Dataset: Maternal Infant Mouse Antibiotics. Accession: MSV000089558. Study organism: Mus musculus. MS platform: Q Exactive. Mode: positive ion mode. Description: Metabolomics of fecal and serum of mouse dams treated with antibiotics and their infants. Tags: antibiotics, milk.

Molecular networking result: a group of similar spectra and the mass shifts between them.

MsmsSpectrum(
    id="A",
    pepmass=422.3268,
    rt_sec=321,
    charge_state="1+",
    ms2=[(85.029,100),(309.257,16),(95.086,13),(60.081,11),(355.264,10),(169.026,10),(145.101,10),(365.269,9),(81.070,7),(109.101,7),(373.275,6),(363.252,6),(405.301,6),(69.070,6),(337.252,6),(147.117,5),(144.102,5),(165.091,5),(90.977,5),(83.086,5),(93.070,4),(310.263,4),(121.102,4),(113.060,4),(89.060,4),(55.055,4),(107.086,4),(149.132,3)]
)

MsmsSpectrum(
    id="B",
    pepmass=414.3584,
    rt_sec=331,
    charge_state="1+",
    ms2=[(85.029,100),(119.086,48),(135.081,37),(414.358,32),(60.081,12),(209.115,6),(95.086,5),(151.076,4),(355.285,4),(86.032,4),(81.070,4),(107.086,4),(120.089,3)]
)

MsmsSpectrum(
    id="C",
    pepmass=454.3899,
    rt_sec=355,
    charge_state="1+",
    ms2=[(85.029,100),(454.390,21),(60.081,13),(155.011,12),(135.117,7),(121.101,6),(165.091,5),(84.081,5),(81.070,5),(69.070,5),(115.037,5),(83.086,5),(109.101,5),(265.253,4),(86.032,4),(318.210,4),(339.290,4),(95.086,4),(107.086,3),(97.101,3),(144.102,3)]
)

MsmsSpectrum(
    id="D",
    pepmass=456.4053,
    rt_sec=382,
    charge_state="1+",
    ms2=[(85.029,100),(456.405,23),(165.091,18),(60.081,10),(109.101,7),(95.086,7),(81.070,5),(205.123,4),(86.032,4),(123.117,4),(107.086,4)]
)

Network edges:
C to D: +2.015, +H2
B to D: +42.047, +C3H6
A to D: +34.079, +C2H10

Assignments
D: Level 3: CAR 20:0 | C27H53NO4 | [M+H]+. The spectrum gives chain length, not branching or attachment site.
C: acylcarnitine; CAR 20:1; C27H51NO4; [M+H]+. Double-bond position and branching are not determined.
B: acylcarnitine; CAR 17:0; C24H47NO4; [M+H]+. The spectrum gives chain length, not branching or attachment site.
A: Fragments are those of a acylcarnitine. Mass fits CAR 18:3, C25H43NO4, as [M+H]+.
